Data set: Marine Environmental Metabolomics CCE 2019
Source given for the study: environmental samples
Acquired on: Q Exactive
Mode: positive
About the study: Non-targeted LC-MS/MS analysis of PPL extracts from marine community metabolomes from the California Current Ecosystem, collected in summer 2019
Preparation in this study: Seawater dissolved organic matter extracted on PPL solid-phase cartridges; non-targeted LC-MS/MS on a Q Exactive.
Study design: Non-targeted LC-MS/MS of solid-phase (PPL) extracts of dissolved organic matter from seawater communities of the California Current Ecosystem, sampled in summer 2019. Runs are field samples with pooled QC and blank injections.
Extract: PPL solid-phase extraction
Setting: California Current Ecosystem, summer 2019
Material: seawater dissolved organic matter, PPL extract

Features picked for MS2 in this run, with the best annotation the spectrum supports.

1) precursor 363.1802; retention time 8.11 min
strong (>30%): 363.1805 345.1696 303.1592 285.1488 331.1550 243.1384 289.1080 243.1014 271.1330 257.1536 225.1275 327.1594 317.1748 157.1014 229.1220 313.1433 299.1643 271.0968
The ion is C20H27O6+.
Assigned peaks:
  157.1014 = C12H13+
  225.1275 = C16H17O+
  229.1220 = C15H17O2+
  243.1014 = C15H15O3+
  243.1384 = C16H19O2+
  257.1536 = C17H21O2+
  271.1330 = C17H19O3+ (loss of C3H8O3)
  285.1488 = C18H21O3+ (loss of C2H6O3)
  289.1080 = C16H17O5+ (loss of C4H10O)
  299.1643 = C19H23O3+ (loss of CH2O2 + H2O)
  303.1592 = C18H23O4+ (loss of C2H4O2)
  313.1433 = C19H21O4+ (loss of CH6O2)
  317.1748 = C19H25O4+ (loss of CH2O2)
  327.1594 = C20H23O4+ (loss of 2 H2O)
  331.1550 = C19H23O5+ (loss of CH4O)
  345.1696 = C20H25O5+ (loss of H2O)
  363.1805 = C20H27O6+ precursor

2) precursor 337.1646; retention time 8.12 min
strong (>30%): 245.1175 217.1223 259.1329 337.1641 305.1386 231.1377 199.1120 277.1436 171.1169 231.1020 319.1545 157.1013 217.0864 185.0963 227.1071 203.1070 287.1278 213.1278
The ion is C18H25O6+.
Assigned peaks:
  157.1013 = C12H13+
  171.1169 = C13H15+
  185.0963 = C13H13O+
  199.1120 = C14H15O+
  203.1070 = C13H15O2+
  213.1278 = C15H17O+
  217.0864 = C13H13O3+
  217.1223 = C14H17O2+
  227.1071 = C15H15O2+
  231.1020 = C14H15O3+
  231.1377 = C15H19O2+
  245.1175 = C15H17O3+ (loss of C3H8O3)
  259.1329 = C16H19O3+ (loss of C2H6O3)
  277.1436 = C16H21O4+ (loss of C2H4O2)
  287.1278 = C17H19O4+ (loss of CH6O2)
  305.1386 = C17H21O5+ (loss of CH4O)
  319.1545 = C18H23O5+ (loss of H2O)
  337.1641 = C18H25O6+ precursor

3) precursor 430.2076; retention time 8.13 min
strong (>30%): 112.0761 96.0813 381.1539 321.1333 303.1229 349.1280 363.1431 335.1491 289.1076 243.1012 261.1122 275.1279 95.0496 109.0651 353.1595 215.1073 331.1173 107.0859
The ion is C20H32NO9+.
Assigned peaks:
  95.0496 = C6H7O+
  107.0859 = C8H11+
  109.0651 = C7H9O+
  215.1073 = C14H15O2+
  303.1229 = C17H19O5+
  321.1333 = C17H21O6+
  335.1491 = C18H23O6+ (loss of C2H9NO3)
  349.1280 = C18H21O7+ (loss of C2H11NO2)
  353.1595 = C18H25O7+ (loss of C2H7NO2)

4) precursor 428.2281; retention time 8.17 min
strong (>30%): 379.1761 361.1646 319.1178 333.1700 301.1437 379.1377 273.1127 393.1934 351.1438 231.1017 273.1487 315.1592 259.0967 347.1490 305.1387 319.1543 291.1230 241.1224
C21H34NO8+; most likely C21H30O8 as [M+NH4]+. No structure assigned.
Assigned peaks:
  231.1017 = C14H15O3+
  301.1437 = C18H21O4+
  315.1592 = C19H23O4+
  319.1543 = C18H23O5+
  333.1700 = C19H25O5+ (loss of C2H9NO3)
  347.1490 = C19H23O6+ (loss of C2H11NO2)
  351.1438 = C18H23O7+ (loss of C3H11NO)
  361.1646 = C20H25O6+ (loss of CH9NO2)
  379.1761 = C20H27O7+ (loss of CH7NO)

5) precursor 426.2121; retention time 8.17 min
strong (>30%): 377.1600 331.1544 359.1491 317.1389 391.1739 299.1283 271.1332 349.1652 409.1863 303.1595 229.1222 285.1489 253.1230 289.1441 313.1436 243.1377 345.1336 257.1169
C21H32NO8+; most likely C21H28O8 as [M+NH4]+. No structure assigned.
Assigned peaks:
  229.1222 = C15H17O2+
  243.1377 = C16H19O2+
  285.1489 = C18H21O3+
  289.1441 = C17H21O4+
  299.1283 = C18H19O4+
  303.1595 = C18H23O4+
  313.1436 = C19H21O4+
  317.1389 = C18H21O5+
  331.1544 = C19H23O5+ (loss of C2H9NO3)
  345.1336 = C19H21O6+ (loss of C2H11NO2)
  349.1652 = C19H25O6+ (loss of C2H7NO2)
  359.1491 = C20H23O6+ (loss of CH9NO2)
  377.1600 = C20H25O7+ (loss of CH7NO)
  409.1863 = C21H29O8+ (loss of NH3)

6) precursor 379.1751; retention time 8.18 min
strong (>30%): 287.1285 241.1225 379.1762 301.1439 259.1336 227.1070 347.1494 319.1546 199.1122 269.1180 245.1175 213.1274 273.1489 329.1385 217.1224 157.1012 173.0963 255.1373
The ion is C20H27O7+.
Assigned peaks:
  157.1012 = C12H13+
  199.1122 = C14H15O+
  213.1274 = C15H17O+
  217.1224 = C14H17O2+
  227.1070 = C15H15O2+
  241.1225 = C16H17O2+
  245.1175 = C15H17O3+
  259.1336 = C16H19O3+
  269.1180 = C17H17O3+
  273.1489 = C17H21O3+
  287.1285 = C17H19O4+ (loss of C3H8O3)
  301.1439 = C18H21O4+ (loss of C2H6O3)
  319.1546 = C18H23O5+ (loss of C2H4O2)
  329.1385 = C19H21O5+ (loss of CH6O2)
  347.1494 = C19H23O6+ (loss of CH4O)
  379.1762 = C20H27O7+ precursor

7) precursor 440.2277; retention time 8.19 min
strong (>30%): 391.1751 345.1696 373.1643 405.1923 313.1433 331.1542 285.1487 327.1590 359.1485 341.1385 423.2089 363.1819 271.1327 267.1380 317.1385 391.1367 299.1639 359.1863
C22H34NO8+; most likely C22H30O8 as [M+NH4]+. No structure assigned.
Assigned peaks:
  313.1433 = C19H21O4+
  327.1590 = C20H23O4+
  331.1542 = C19H23O5+
  341.1385 = C20H21O5+ (loss of C2H13NO3)
  345.1696 = C20H25O5+ (loss of C2H9NO3)
  359.1863 = C21H27O5+ (loss of CH7NO3)
  363.1819 = C20H27O6+ (loss of C2H7NO2)
  391.1751 = C21H27O7+ (loss of CH7NO)
  405.1923 = C22H29O7+ (loss of H2O + NH3)

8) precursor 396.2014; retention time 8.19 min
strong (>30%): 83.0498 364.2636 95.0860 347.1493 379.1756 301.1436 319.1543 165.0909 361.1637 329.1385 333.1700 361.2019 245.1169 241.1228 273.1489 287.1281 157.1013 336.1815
The ion is C20H30NO7+.
Assigned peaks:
  83.0498 = C5H7O+
  95.0860 = C7H11+
  157.1013 = C12H13+
  165.0909 = C10H13O2+
  245.1169 = C15H17O3+
  273.1489 = C17H21O3+
  287.1281 = C17H19O4+
  301.1436 = C18H21O4+ (loss of C2H9NO3)
  319.1543 = C18H23O5+ (loss of C2H7NO2)
  329.1385 = C19H21O5+ (loss of CH9NO2)
  333.1700 = C19H25O5+ (loss of CH5NO2)
  336.1815 = C18H26NO5+ (loss of C2H4O2)
  347.1493 = C19H23O6+ (loss of CH7NO)
  379.1756 = C20H27O7+ (loss of NH3)
